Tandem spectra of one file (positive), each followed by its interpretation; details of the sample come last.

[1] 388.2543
87.0442[4];89.0598[100] "C4H9O2+";133.0860[72] "C6H13O3+";177.1122[23] "C8H17O4+";283.1751[4];371.2279[29] "C16H35O9+"
Identity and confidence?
[M+NH4]+ of C16H34O9: Octaethylene glycol, OCCOCCOCCOCCOCCOCCOCCOCCO. Class: Organooxygen compounds. RT = 3.6 min.
Possible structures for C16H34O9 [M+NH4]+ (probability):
- Octaethylene glycol, OCCOCCOCCOCCOCCOCCOCCOCCO: 0.91
- none of these: 0.09

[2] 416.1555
231.1015[20] "C14H15O3+";243.1012[21] "C15H15O3+";273.1114[19] "C16H17O4+";275.0921[22] "C15H15O5+";289.1069[25] "C16H17O5+";293.1020[19] "C15H17O6+";
317.1020[38] "C17H17O6+";317.1391[26];321.0970[30] "C16H17O7+";335.1123[59] "C17H19O7+";335.1481[19];345.0964[26] "C18H17O7+";
353.1243[39] "C17H21O8+";363.1063[69];363.1447[34];381.1182[100] "C18H21O9+";381.1552[20];399.1290[31] "C18H23O10+"
What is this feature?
Likely formula C18H22O10 ([M+NH4]+, ion C18H26NO10+). RT = 3.4 min

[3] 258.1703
107.0854[2];135.0806[3] "C9H11O+";149.0962[2] "C10H13O+";152.1071[41] "C9H14NO+";166.1226[2];177.0907[4] "C11H13O2+";
180.1022[2];184.1333[52] "C10H18NO2+";194.1175[16] "C11H16NO2+";195.1012[2];198.1483[3] "C11H20NO2+";208.0967[3];
223.0970[3];226.1073[3];240.1231[2];240.1597[2] "C13H22NO3+";241.1061[3];258.1700[100] "precursor"
Best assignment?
Likely formula C13H23NO4 ([M+H]+, ion C13H24NO4+). Class: Carboxylic acids and derivatives. RT = 3.6 min

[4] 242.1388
83.0494[5] "C5H7O+";100.0757[100] "C5H10NO+";115.0754[20] "C6H11O2+";124.0757[5] "C7H10NO+";136.0756[5] "C8H10NO+";164.0700[5] "C9H10NO2+";
164.1069[22] "C10H14NO+";166.1227[5] "C10H16NO+";168.0656[5] "C8H10NO3+";182.0808[18] "C9H12NO3+";192.0652[5];192.1018[37] "C11H14NO2+";
196.0965[8] "C10H14NO3+";210.0760[11];210.1119[9] "C11H16NO3+";214.1440[15] "C11H20NO3+";224.0917[8];224.1284[5] "C12H18NO3+"
Best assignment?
The ion is C12H20NO4+. RT = 3.5 min

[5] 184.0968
82.0653[5] "C5H8N+";96.0807[7] "C6H10N+";106.0652[6] "C7H8N+";107.0491[4] "C7H7O+";110.0601[100] "C6H8NO+";124.0757[73] "C7H10NO+";
125.0597[14] "C7H9O2+";134.0601[6] "C8H8NO+";142.0863[21] "C7H12NO2+";152.0706[59] "C8H10NO2+";156.1018[5] "C8H14NO2+";166.0860[8] "C9H12NO2+";
184.0968[74] "precursor"
Which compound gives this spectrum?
Likely formula C9H13NO3 ([M+H]+, ion C9H14NO3+). RT = 3.6 min

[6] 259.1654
100.0756[100] "C5H10NO+";111.0440[6] "C6H7O2+";115.0753[24] "C6H11O2+";128.0705[12] "C6H10NO2+";132.1018[7] "C6H14NO2+";164.1070[14] "C10H14NO+";
166.1226[5] "C10H16NO+";192.1018[54] "C11H14NO2+";210.1124[29] "C11H16NO3+";214.1436[15] "C11H20NO3+";242.1387[47] "C12H20NO4+";259.1653[10] "precursor"
Best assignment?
Likely formula C12H22N2O4 ([M+H]+, ion C12H23N2O4+). RT = 3.5 min

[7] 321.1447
177.1023[2];178.1100[7] "C10H14N2O+•";215.1209[2];229.1002[4];243.1141[6];245.1288[5] "C14H17N2O2+";
253.0967[3] "C15H13N2O2+";261.1231[2] "C14H17N2O3+";271.1079[56] "C15H15N2O3+";275.0909[2];275.1381[2];277.1548[12] "C15H21N2O3+";
289.1186[6] "C15H17N2O4+";303.1342[36] "C16H19N2O4+";321.1453[100] "precursor"
What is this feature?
The ion is C16H21N2O5+. RT = 3.5 min

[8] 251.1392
91.0544[2] "C7H7+";145.0651[2] "C10H9O+";145.1015[3] "C11H13+";149.0713[2] "C8H9N2O+";163.0754[2] "C10H11O2+";177.1026[22] "C10H13N2O+";
178.0862[7] "C10H12NO2+";178.1228[4] "C11H16NO+";188.1066[2] "C12H14NO+";191.1197[4];205.0862[2] "C12H13O3+";206.1176[22] "C12H16NO2+";
219.1130[18] "C12H15N2O2+";233.0930[2];233.1335[3];234.0761[2];234.1127[16] "C13H16NO3+";251.1395[100] "precursor"
Annotation?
Likely formula C13H18N2O3 ([M+H]+, ion C13H19N2O3+). RT = 3.7 min.
Possible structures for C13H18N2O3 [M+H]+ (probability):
- Lacosamide, COCC(NC(C)=O)C(=O)NCc1ccccc1: 0.12
- none of these: 0.88

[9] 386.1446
259.0965[33] "C15H15O4+";273.1115[25] "C16H17O4+";277.1078[24] "C15H17O5+";287.1277[34];305.1022[51] "C16H17O6+";305.1382[33];
315.1228[32];322.1284[33] "C16H20NO6+";323.1129[47] "C16H19O7+";333.0970[56] "C17H17O7+";333.1336[60];350.1253[25];
351.1077[100] "C17H19O8+";351.1449[72];368.1343[28] "C17H22NO8+";369.1149[67];369.1552[29];386.1458[35] "precursor"
Annotation?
The ion is C17H24NO9+. RT = 3.7 min

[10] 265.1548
121.1012[3] "C9H13+";147.1170[3] "C11H15+";159.0806[3] "C11H11O+";173.0958[3] "C12H13O+";177.0907[3] "C11H13O2+";191.0696[3] "C11H11O3+";
205.1004[5];215.1181[27] "C13H15N2O+";219.1142[3];220.0963[3] "C12H14NO3+";220.1337[4] "C13H18NO2+";233.0930[4];
233.1285[12] "C13H17N2O2+";247.1107[13];247.1460[12];248.0914[3];248.1284[5] "C14H18NO3+";265.1549[100] "precursor"
What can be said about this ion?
The ion is C14H21N2O3+. RT = 3.6 min

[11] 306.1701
86.0600[2] "C4H8NO+";96.0808[12] "C6H10N+";119.0851[2] "C9H11+";173.0598[2] "C11H9O2+";177.0915[2] "C11H13O2+";191.0700[2] "C11H11O3+";
205.0858[3] "C12H13O3+";214.0866[2];228.1385[8] "C15H18NO+";253.1066[2];256.1332[11] "C16H18NO2+";260.1646[4] "C16H22NO2+";
271.1184[1];273.1363[1];274.1440[19] "C16H20NO3+";288.1243[1];288.1595[17] "C17H22NO3+";306.1700[100] "precursor"
What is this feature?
Likely formula C17H23NO4 ([M+H]+, ion C17H24NO4+). RT = 3.7 min

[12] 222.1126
162.0911[3];175.0627[14] "C10H9NO2+•";176.0706[13] "C10H10NO2+";176.1065[5] "C11H14NO+";190.0863[5] "C11H12NO2+";190.1227[3];
204.1019[86] "C12H14NO2+";222.1127[100] "precursor"
What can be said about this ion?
Likely formula C12H15NO3 ([M+H]+, ion C12H16NO3+). RT = 3.4 min

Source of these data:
Source given for the study: environmental samples
Instrument: Q Exactive
Preparation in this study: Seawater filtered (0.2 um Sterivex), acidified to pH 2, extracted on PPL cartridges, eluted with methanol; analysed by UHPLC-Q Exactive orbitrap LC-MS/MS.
Setting: dark incubation experiment
Material: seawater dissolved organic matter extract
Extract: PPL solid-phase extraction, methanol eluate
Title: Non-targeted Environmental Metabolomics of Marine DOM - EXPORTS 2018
